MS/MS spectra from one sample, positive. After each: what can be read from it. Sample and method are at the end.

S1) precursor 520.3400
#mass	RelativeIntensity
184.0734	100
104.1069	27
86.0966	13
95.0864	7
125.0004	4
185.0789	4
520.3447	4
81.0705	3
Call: Lipid: LPC 18:2 (C26H50NO7P, [M+H]+). RT 4.5 min.
Fragment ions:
  m/z 520.3447 precursor
  m/z 184.0734 C5H15NO4P+
  m/z 104.1069 C5H14NO+
  m/z 95.0864 C7H11+
  m/z 86.0966 C5H12N+

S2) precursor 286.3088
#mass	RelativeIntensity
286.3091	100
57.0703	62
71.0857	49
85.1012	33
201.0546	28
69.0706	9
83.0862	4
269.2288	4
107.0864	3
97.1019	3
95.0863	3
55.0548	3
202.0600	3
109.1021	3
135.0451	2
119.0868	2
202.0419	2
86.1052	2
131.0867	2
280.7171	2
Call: The ion is C18H40NO+. Estimated probability 1.00. RT 5.6 min.
Fragment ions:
  m/z 286.3091 precursor
  m/z 109.1021 C8H13+
  m/z 97.1019 C7H13+
  m/z 95.0863 C7H11+
  m/z 85.1012 C6H13+
  m/z 83.0862 C6H11+
  m/z 71.0857 C5H11+
  m/z 69.0706 C5H9+
  m/z 57.0703 C4H9+
  m/z 55.0548 C4H7+

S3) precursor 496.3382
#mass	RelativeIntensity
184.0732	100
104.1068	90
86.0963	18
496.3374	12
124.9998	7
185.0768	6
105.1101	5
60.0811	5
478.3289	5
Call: LPC 16:0, C24H50NO7P, [M+H]+; lysophosphatidylcholine by its class-specific fragments. RT 5.3 min.
Fragment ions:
  m/z 496.3374 precursor
  m/z 478.3289 C24H49NO6P+ (H2O lost)
  m/z 184.0732 C5H15NO4P+
  m/z 124.9998 C2H6O4P+
  m/z 104.1068 C5H14NO+
  m/z 86.0963 C5H12N+
  m/z 60.0811 C3H10N+

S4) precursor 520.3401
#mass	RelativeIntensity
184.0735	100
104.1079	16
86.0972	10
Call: LPC 18:2, C26H50NO7P, [M+H]+; lysophosphatidylcholine by its class-specific fragments. RT 4.2 min.
Fragment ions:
  m/z 184.0735 C5H15NO4P+
  m/z 104.1079 C5H14NO+
  m/z 86.0972 C5H12N+

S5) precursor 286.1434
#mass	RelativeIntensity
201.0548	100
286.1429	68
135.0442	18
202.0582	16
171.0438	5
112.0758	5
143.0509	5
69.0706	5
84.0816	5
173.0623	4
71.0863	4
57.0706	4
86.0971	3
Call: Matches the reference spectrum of Piperine. Formula C17H19NO3, ion [M+H]+, structure O=C(C=CC=Cc1ccc2c(c1)OCO2)N1CCCCC1. RT 4.7 min.
Fragment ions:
  m/z 286.1429 precursor
  m/z 201.0548 C12H9O3+ (piece *C(=O)C=CC=Cc1ccc2c(c1)OCO2)
  m/z 171.0438 C11H7O2+
  m/z 135.0442 C8H7O2+
  m/z 112.0758 C6H10NO+ (piece *C(=O)N1CCCCC1)
  m/z 86.0971 C5H12N+ (piece *N1CCCCC1)
  m/z 84.0816 C5H10N+ tetrahydropyridinium (piperidine type)
  m/z 69.0706 C5H9+

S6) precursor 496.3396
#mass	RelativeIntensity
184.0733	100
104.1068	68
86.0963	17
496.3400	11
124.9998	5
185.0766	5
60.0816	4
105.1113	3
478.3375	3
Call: lysophosphatidylcholine; LPC 16:0; C24H50NO7P; [M+H]+. RT 4.8 min.
Fragment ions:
  m/z 496.3400 precursor
  m/z 184.0733 C5H15NO4P+
  m/z 124.9998 C2H6O4P+
  m/z 104.1068 C5H14NO+
  m/z 86.0963 C5H12N+
  m/z 60.0816 C3H10N+

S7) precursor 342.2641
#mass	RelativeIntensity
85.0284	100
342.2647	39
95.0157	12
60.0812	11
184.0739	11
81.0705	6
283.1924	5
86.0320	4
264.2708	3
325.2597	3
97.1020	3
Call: [M+H]+ of CAR 12:1, C19H35NO4 (rule-based lipid annotation). RT 4.3 min.
Fragment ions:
  m/z 342.2647 precursor
  m/z 184.0739 C9H12O4+•
  m/z 85.0284 C4H5O2+
  m/z 81.0705 C6H9+
  m/z 60.0812 C3H10N+

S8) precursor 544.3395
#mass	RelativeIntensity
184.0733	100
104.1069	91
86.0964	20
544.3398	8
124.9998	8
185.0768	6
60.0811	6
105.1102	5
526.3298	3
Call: lysophosphatidylcholine; LPC 20:4; C28H50NO7P; [M+H]+. RT 5.0 min.
Fragment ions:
  m/z 544.3398 precursor
  m/z 184.0733 C5H15NO4P+
  m/z 124.9998 C2H6O4P+
  m/z 104.1069 C5H14NO+
  m/z 86.0964 C5H12N+
  m/z 60.0811 C3H10N+

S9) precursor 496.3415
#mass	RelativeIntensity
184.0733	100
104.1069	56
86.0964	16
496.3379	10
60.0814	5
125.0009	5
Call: lysophosphatidylcholine; LPC 16:0; C24H50NO7P; [M+H]+. The spectrum gives chain length, not branching or attachment site. RT 4.6 min.
Fragment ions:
  m/z 496.3379 precursor
  m/z 184.0733 C5H15NO4P+
  m/z 104.1069 C5H14NO+
  m/z 86.0964 C5H12N+
  m/z 60.0814 C3H10N+

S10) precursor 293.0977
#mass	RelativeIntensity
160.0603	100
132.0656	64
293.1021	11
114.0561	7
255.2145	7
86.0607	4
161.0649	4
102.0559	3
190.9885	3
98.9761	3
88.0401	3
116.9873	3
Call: [M+H]+ of EDTA (C10H16N2O8); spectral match. C(=O)(O)CN(CCN(CC(=O)O)CC(=O)O)CC(=O)O. RT 3.9 min.
Fragment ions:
  m/z 160.0603 C6H10NO4+ (piece *CCN(CC(=O)O)CC(=O)O)
  m/z 132.0656 C5H10NO3+
  m/z 102.0559 C4H8NO2+
  m/z 88.0401 C3H6NO2+
  m/z 86.0607 C4H8NO+

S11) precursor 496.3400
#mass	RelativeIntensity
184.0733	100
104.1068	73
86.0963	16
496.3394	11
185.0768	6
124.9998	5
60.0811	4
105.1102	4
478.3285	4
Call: LPC 16:0, C24H50NO7P, [M+H]+; lysophosphatidylcholine by its class-specific fragments. RT 5.5 min.
Fragment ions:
  m/z 496.3394 precursor
  m/z 478.3285 C24H49NO6P+ (H2O lost)
  m/z 184.0733 C5H15NO4P+
  m/z 124.9998 C2H6O4P+
  m/z 104.1068 C5H14NO+
  m/z 86.0963 C5H12N+
  m/z 60.0811 C3H10N+

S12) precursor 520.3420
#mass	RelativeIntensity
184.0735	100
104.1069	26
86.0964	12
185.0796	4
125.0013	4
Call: LPC 18:2, C26H50NO7P, [M+H]+; lysophosphatidylcholine by its class-specific fragments. RT 4.7 min.
Fragment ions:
  m/z 184.0735 C5H15NO4P+
  m/z 104.1069 C5H14NO+
  m/z 86.0964 C5H12N+

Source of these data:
Organism: Homo sapiens
Mass spectrometer: Q Exactive
Preparation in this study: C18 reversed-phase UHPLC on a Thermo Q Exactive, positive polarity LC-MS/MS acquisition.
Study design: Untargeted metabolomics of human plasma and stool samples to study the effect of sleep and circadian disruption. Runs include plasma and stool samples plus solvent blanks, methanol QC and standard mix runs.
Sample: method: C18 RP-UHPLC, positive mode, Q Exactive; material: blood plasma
Project: ONR HumanStudy
